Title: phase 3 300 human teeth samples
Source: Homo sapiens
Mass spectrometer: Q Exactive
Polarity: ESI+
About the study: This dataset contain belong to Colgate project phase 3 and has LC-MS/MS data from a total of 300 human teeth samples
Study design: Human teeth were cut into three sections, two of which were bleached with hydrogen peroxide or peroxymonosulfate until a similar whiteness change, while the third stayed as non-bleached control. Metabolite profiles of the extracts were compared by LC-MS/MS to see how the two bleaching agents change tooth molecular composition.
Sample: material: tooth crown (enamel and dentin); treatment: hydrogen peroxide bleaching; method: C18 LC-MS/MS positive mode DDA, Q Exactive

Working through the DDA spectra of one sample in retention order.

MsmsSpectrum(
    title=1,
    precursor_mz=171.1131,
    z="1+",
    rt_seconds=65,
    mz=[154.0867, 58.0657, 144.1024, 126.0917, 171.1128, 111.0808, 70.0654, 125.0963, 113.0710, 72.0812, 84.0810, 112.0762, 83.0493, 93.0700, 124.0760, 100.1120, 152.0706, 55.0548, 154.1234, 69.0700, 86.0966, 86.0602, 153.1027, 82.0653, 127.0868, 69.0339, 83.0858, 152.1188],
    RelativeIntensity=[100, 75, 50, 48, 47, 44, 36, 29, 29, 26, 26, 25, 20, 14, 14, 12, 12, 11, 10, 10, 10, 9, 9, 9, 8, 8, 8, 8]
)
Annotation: Ion formula C8H15N2O2+; adduct and structure open.
Peak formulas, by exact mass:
m/z 171.1128 precursor
m/z 154.0867 C8H12NO2+
m/z 153.1027 C8H13N2O+
m/z 144.1024 C7H14NO2+
m/z 127.0868 C6H11N2O+
m/z 126.0917 C7H12NO+
m/z 124.0760 C7H10NO+
m/z 113.0710 C5H9N2O+
m/z 112.0762 C6H10NO+
m/z 111.0808 C7H11O+
m/z 100.1120 C6H14N+
m/z 93.0700 C7H9+
m/z 86.0966 C5H12N+
m/z 86.0602 C4H8NO+
m/z 84.0810 C5H10N+
m/z 83.0858 C6H11+
m/z 83.0493 C5H7O+
m/z 82.0653 C5H8N+
m/z 72.0812 C4H10N+
m/z 70.0654 C4H8N+
m/z 69.0700 C5H9+
m/z 69.0339 C4H5O+
m/z 58.0657 C3H8N+
m/z 55.0548 C4H7+

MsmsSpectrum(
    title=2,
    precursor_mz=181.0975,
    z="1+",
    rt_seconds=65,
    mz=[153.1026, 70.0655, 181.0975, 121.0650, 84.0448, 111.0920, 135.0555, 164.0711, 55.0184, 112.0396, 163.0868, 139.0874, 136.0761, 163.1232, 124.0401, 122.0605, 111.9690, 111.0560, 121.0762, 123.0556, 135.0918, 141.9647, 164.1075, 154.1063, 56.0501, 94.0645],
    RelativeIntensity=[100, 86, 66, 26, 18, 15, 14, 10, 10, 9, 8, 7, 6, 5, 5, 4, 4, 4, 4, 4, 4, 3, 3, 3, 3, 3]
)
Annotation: Ion formula C9H13N2O2+; adduct and structure open.
Peak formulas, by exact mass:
m/z 181.0975 precursor
m/z 164.0711 C9H10NO2+
m/z 163.0868 C9H11N2O+
m/z 153.1026 C8H13N2O+
m/z 139.0874 C7H11N2O+
m/z 136.0761 C8H10NO+
m/z 135.0555 C7H7N2O+
m/z 124.0401 C6H6NO2+
m/z 122.0605 C7H8NO+
m/z 121.0650 C8H9O+
m/z 112.0396 C5H6NO2+
m/z 111.0920 C6H11N2+
m/z 84.0448 C4H6NO+
m/z 70.0655 C4H8N+
m/z 55.0184 C3H3O+

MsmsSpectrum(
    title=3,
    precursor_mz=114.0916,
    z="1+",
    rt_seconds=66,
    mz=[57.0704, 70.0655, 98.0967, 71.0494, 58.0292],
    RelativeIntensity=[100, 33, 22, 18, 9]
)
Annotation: Ion formula C6H12NO+; adduct and structure open.
Peak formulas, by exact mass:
m/z 71.0494 C4H7O+
m/z 70.0655 C4H8N+
m/z 58.0292 C2H4NO+
m/z 57.0704 C4H9+

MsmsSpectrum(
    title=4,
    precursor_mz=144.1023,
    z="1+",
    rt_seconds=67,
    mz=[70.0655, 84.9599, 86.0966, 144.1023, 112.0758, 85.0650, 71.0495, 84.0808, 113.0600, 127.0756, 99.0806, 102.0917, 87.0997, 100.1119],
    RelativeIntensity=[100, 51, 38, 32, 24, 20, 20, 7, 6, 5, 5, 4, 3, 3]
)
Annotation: Ion formula C7H14NO2+; adduct and structure open.
Peak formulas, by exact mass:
m/z 144.1023 precursor
m/z 127.0756 C7H11O2+
m/z 113.0600 C6H9O2+
m/z 112.0758 C6H10NO+
m/z 102.0917 C5H12NO+
m/z 99.0806 C6H11O+
m/z 86.0966 C5H12N+
m/z 85.0650 C5H9O+
m/z 84.0808 C5H10N+
m/z 71.0495 C4H7O+
m/z 70.0655 C4H8N+

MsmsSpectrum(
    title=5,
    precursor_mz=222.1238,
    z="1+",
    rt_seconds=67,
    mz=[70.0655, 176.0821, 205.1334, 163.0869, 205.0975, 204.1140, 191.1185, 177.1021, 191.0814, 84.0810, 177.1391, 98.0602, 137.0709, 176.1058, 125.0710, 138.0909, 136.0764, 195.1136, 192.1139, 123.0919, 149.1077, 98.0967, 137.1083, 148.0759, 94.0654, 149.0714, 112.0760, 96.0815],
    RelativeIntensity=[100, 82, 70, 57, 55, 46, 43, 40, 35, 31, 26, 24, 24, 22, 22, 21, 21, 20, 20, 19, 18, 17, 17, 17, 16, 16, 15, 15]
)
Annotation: Ion formula C11H16N3O2+; adduct and structure open.
Peak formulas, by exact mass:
m/z 205.0975 C11H13N2O2+
m/z 204.1140 C11H14N3O+
m/z 195.1136 C10H15N2O2+
m/z 192.1139 C10H14N3O+
m/z 191.0814 C10H11N2O2+
m/z 177.1021 C10H13N2O+
m/z 176.0821 C9H10N3O+
m/z 163.0869 C9H11N2O+
m/z 149.1077 C9H13N2+
m/z 149.0714 C8H9N2O+
m/z 148.0759 C9H10NO+
m/z 138.0909 C8H12NO+
m/z 137.1083 C8H13N2+
m/z 137.0709 C7H9N2O+
m/z 136.0764 C8H10NO+
m/z 125.0710 C6H9N2O+
m/z 123.0919 C7H11N2+
m/z 112.0760 C6H10NO+
m/z 98.0967 C6H12N+
m/z 98.0602 C5H8NO+
m/z 96.0815 C6H10N+
m/z 94.0654 C6H8N+
m/z 84.0810 C5H10N+
m/z 70.0655 C4H8N+

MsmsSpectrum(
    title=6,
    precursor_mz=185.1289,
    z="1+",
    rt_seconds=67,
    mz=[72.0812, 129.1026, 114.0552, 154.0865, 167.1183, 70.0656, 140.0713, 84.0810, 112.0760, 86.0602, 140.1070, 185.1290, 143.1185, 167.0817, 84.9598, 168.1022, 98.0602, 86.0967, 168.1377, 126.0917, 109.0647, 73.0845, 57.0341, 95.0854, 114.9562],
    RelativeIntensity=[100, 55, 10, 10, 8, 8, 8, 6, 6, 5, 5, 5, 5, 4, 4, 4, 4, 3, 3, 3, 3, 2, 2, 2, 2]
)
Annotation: Ion formula C9H17N2O2+; adduct and structure open.
Peak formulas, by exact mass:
m/z 185.1290 precursor
m/z 167.1183 C9H15N2O+
m/z 154.0865 C8H12NO2+
m/z 143.1185 C7H15N2O+
m/z 140.1070 C8H14NO+
m/z 140.0713 C7H10NO2+
m/z 129.1026 C6H13N2O+
m/z 114.0552 C5H8NO2+
m/z 112.0760 C6H10NO+
m/z 86.0602 C4H8NO+
m/z 84.0810 C5H10N+
m/z 72.0812 C4H10N+
m/z 70.0656 C4H8N+

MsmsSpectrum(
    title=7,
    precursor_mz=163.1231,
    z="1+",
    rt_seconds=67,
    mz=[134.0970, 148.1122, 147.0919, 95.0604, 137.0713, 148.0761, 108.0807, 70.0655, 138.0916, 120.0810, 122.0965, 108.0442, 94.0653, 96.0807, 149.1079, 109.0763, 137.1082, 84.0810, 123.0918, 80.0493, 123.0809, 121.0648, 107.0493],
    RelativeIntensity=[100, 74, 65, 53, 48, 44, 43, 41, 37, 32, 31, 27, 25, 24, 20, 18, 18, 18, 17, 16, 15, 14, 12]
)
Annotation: Ion formula C10H15N2+; adduct and structure open.
Peak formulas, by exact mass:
m/z 149.1079 C9H13N2+
m/z 147.0919 C9H11N2+
m/z 137.1082 C8H13N2+
m/z 134.0970 C9H12N+
m/z 123.0918 C7H11N2+
m/z 122.0965 C8H12N+
m/z 120.0810 C8H10N+
m/z 109.0763 C6H9N2+
m/z 108.0807 C7H10N+
m/z 96.0807 C6H10N+
m/z 95.0604 C5H7N2+
m/z 94.0653 C6H8N+
m/z 84.0810 C5H10N+
m/z 80.0493 C5H6N+
m/z 70.0655 C4H8N+

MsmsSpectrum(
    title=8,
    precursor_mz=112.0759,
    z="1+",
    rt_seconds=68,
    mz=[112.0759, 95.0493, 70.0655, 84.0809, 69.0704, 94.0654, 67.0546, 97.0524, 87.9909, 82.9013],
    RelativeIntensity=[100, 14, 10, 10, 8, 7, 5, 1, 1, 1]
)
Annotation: Ion formula C6H10NO+; adduct and structure open.
Peak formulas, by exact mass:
m/z 112.0759 precursor
m/z 95.0493 C6H7O+
m/z 94.0654 C6H8N+
m/z 84.0809 C5H10N+
m/z 70.0655 C4H8N+
m/z 69.0704 C5H9+
m/z 67.0546 C5H7+

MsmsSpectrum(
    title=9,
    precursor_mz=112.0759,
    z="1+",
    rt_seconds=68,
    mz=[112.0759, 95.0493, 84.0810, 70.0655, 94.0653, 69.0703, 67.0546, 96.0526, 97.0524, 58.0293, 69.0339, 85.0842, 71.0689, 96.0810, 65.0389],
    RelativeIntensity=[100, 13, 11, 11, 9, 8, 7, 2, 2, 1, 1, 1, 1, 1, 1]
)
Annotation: Ion formula C6H10NO+; adduct and structure open.
Peak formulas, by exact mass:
m/z 112.0759 precursor
m/z 95.0493 C6H7O+
m/z 94.0653 C6H8N+
m/z 84.0810 C5H10N+
m/z 70.0655 C4H8N+
m/z 69.0703 C5H9+
m/z 69.0339 C4H5O+
m/z 67.0546 C5H7+
m/z 65.0389 C5H5+
m/z 58.0293 C2H4NO+

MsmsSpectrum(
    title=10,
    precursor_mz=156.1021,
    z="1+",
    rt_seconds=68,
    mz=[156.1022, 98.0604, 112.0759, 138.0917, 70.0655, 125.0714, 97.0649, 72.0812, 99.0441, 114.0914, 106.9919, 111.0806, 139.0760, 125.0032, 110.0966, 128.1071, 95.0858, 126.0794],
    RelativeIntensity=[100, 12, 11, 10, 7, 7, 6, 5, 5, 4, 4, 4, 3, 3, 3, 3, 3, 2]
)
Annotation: Ion formula C8H14NO2+; adduct and structure open.
Peak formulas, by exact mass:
m/z 156.1022 precursor
m/z 139.0760 C8H11O2+
m/z 138.0917 C8H12NO+
m/z 128.1071 C7H14NO+
m/z 114.0914 C6H12NO+
m/z 112.0759 C6H10NO+
m/z 111.0806 C7H11O+
m/z 110.0966 C7H12N+
m/z 99.0441 C5H7O2+
m/z 98.0604 C5H8NO+
m/z 97.0649 C6H9O+
m/z 95.0858 C7H11+
m/z 72.0812 C4H10N+
m/z 70.0655 C4H8N+

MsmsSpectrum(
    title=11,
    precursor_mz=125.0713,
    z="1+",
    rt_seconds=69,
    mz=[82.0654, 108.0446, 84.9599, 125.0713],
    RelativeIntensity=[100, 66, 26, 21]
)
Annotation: Likely formula C6H8N2O ([M+H]+, ion C6H9N2O+).
Peak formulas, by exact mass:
m/z 125.0713 precursor
m/z 108.0446 C6H6NO+
m/z 82.0654 C5H8N+
Possible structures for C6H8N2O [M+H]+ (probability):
0.05 1-methylpyrrole-2-carboxamide, Cn1cccc1C(N)=O
0.05 4-methyl-1H-pyrrole-3-carboxamide, Cc1c[nH]cc1C(N)=O
0.90 none of these

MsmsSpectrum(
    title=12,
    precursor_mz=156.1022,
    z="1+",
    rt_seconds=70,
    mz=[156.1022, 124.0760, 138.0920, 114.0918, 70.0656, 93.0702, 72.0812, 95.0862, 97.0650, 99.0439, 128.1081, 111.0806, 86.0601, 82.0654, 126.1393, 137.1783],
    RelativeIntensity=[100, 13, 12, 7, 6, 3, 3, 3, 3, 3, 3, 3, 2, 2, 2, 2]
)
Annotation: Ion formula C8H14NO2+; adduct and structure open.
Peak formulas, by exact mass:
m/z 156.1022 precursor
m/z 138.0920 C8H12NO+
m/z 128.1081 C7H14NO+
m/z 124.0760 C7H10NO+
m/z 114.0918 C6H12NO+
m/z 111.0806 C7H11O+
m/z 99.0439 C5H7O2+
m/z 97.0650 C6H9O+
m/z 95.0862 C7H11+
m/z 93.0702 C7H9+
m/z 86.0601 C4H8NO+
m/z 82.0654 C5H8N+
m/z 72.0812 C4H10N+
m/z 70.0656 C4H8N+

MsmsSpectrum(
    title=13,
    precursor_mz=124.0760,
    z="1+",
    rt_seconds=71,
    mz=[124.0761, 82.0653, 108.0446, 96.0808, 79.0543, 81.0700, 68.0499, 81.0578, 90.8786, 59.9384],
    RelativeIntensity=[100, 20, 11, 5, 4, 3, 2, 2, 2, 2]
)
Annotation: Ion formula C7H10NO+; adduct and structure open.
Peak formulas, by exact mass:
m/z 124.0761 precursor
m/z 108.0446 C6H6NO+
m/z 96.0808 C6H10N+
m/z 82.0653 C5H8N+
m/z 81.0700 C6H9+
m/z 79.0543 C6H7+
m/z 68.0499 C4H6N+

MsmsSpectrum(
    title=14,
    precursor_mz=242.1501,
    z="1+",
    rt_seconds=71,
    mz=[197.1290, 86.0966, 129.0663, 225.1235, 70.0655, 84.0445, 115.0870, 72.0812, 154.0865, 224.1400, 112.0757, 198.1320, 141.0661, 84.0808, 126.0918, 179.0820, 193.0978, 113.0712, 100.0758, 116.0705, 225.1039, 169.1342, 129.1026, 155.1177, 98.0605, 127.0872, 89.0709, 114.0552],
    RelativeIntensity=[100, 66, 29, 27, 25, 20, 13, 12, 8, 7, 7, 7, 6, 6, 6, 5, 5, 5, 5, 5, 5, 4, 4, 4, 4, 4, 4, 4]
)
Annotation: Likely formula C11H19N3O3 ([M+H]+, ion C11H20N3O3+).
Peak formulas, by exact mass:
m/z 225.1235 C11H17N2O3+
m/z 224.1400 C11H18N3O2+
m/z 197.1290 C10H17N2O2+
m/z 193.0978 C10H13N2O2+
m/z 179.0820 C9H11N2O2+
m/z 169.1342 C9H17N2O+
m/z 155.1177 C8H15N2O+
m/z 154.0865 C8H12NO2+
m/z 141.0661 C6H9N2O2+
m/z 129.1026 C6H13N2O+
m/z 129.0663 C5H9N2O2+
m/z 126.0918 C7H12NO+
m/z 116.0705 C5H10NO2+
m/z 115.0870 C5H11N2O+
m/z 113.0712 C5H9N2O+
m/z 112.0757 C6H10NO+
m/z 100.0758 C5H10NO+
m/z 98.0605 C5H8NO+
m/z 86.0966 C5H12N+
m/z 84.0808 C5H10N+
m/z 84.0445 C4H6NO+
m/z 72.0812 C4H10N+
m/z 70.0655 C4H8N+
Possible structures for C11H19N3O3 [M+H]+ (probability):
0.50 CC(C)CC1NC(=O)C(CCC(N)=O)NC1=O
0.14 CC(C)CC(NC(=O)C1CCC(=O)N1)C(N)=O
0.36 none of these

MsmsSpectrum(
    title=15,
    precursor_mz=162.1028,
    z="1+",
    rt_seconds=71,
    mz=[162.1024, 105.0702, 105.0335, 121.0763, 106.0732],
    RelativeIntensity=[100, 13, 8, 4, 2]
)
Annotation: Ion formula C9H12N3+; adduct and structure open.
Peak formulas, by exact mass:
m/z 162.1024 precursor
m/z 121.0763 C7H9N2+
m/z 105.0702 C8H9+

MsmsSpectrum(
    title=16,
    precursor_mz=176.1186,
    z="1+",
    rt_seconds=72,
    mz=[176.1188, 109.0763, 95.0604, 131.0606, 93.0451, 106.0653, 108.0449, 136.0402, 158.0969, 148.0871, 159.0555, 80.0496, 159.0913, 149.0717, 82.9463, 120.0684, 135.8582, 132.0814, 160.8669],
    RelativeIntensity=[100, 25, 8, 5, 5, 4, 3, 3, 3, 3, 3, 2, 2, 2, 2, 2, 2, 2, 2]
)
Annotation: Ion formula C10H14N3+; adduct and structure open.
Peak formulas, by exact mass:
m/z 176.1188 precursor
m/z 159.0913 C10H11N2+
m/z 148.0871 C8H10N3+
m/z 132.0814 C9H10N+
m/z 131.0606 C8H7N2+
m/z 109.0763 C6H9N2+
m/z 106.0653 C7H8N+
m/z 95.0604 C5H7N2+
m/z 93.0451 C5H5N2+
m/z 80.0496 C5H6N+

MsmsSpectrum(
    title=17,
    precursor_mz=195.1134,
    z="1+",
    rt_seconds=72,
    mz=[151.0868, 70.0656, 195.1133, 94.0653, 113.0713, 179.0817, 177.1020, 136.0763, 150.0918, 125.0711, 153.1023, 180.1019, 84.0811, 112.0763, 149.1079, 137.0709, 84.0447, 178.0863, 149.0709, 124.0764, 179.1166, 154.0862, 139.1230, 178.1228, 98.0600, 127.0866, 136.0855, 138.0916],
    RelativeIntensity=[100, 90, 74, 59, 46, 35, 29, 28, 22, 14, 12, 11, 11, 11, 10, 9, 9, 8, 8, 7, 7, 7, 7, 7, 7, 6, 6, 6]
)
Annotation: Ion formula C10H15N2O2+; adduct and structure open.
Peak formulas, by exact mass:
m/z 195.1133 precursor
m/z 179.0817 C9H11N2O2+
m/z 178.0863 C10H12NO2+
m/z 177.1020 C10H13N2O+
m/z 154.0862 C8H12NO2+
m/z 153.1023 C8H13N2O+
m/z 151.0868 C8H11N2O+
m/z 150.0918 C9H12NO+
m/z 149.1079 C9H13N2+
m/z 149.0709 C8H9N2O+
m/z 139.1230 C8H15N2+
m/z 138.0916 C8H12NO+
m/z 137.0709 C7H9N2O+
m/z 136.0763 C8H10NO+
m/z 127.0866 C6H11N2O+
m/z 125.0711 C6H9N2O+
m/z 124.0764 C7H10NO+
m/z 113.0713 C5H9N2O+
m/z 112.0763 C6H10NO+
m/z 98.0600 C5H8NO+
m/z 94.0653 C6H8N+
m/z 84.0811 C5H10N+
m/z 84.0447 C4H6NO+
m/z 70.0656 C4H8N+

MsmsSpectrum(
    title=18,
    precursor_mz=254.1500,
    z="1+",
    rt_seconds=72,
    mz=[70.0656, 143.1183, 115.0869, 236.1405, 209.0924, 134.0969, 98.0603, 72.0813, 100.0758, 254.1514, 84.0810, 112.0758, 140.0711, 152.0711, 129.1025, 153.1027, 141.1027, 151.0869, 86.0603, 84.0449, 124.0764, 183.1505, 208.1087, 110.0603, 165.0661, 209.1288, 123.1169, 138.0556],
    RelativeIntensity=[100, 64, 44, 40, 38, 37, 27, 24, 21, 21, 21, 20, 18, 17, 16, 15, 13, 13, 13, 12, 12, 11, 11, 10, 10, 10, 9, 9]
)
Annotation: Ion formula C12H20N3O3+; adduct and structure open.
Peak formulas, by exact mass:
m/z 254.1514 precursor
m/z 236.1405 C12H18N3O2+
m/z 209.1288 C11H17N2O2+
m/z 209.0924 C10H13N2O3+
m/z 208.1087 C10H14N3O2+
m/z 183.1505 C10H19N2O+
m/z 165.0661 C8H9N2O2+
m/z 153.1027 C8H13N2O+
m/z 152.0711 C8H10NO2+
m/z 151.0869 C8H11N2O+
m/z 143.1183 C7H15N2O+
m/z 141.1027 C7H13N2O+
m/z 140.0711 C7H10NO2+
m/z 138.0556 C7H8NO2+
m/z 134.0969 C9H12N+
m/z 129.1025 C6H13N2O+
m/z 124.0764 C7H10NO+
m/z 123.1169 C9H15+
m/z 115.0869 C5H11N2O+
m/z 112.0758 C6H10NO+
m/z 110.0603 C6H8NO+
m/z 100.0758 C5H10NO+
m/z 98.0603 C5H8NO+
m/z 86.0603 C4H8NO+
m/z 84.0810 C5H10N+
m/z 84.0449 C4H6NO+
m/z 72.0813 C4H10N+
m/z 70.0656 C4H8N+

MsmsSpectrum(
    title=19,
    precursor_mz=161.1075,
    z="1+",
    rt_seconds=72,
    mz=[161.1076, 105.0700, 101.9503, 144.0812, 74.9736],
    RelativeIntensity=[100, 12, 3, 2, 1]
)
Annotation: Likely formula C10H12N2 ([M+H]+, ion C10H13N2+).
Peak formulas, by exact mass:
m/z 161.1076 precursor
m/z 144.0812 C10H10N+
m/z 105.0700 C8H9+

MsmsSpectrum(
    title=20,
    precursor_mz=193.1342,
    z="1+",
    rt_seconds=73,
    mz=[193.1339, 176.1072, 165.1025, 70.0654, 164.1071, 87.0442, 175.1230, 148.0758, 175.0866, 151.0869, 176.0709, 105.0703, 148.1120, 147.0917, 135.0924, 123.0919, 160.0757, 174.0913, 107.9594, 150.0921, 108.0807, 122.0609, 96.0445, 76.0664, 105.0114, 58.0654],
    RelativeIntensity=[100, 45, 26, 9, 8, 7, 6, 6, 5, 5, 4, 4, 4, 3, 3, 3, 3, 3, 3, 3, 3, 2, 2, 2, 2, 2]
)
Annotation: Ion formula C11H17N2O+; adduct and structure open.
Peak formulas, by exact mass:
m/z 193.1339 precursor
m/z 176.1072 C11H14NO+
m/z 175.1230 C11H15N2+
m/z 165.1025 C9H13N2O+
m/z 164.1071 C10H14NO+
m/z 151.0869 C8H11N2O+
m/z 150.0921 C9H12NO+
m/z 148.1120 C10H14N+
m/z 148.0758 C9H10NO+
m/z 147.0917 C9H11N2+
m/z 135.0924 C8H11N2+
m/z 123.0919 C7H11N2+
m/z 122.0609 C7H8NO+
m/z 108.0807 C7H10N+
m/z 105.0703 C8H9+
m/z 96.0445 C5H6NO+
m/z 70.0654 C4H8N+
m/z 58.0654 C3H8N+
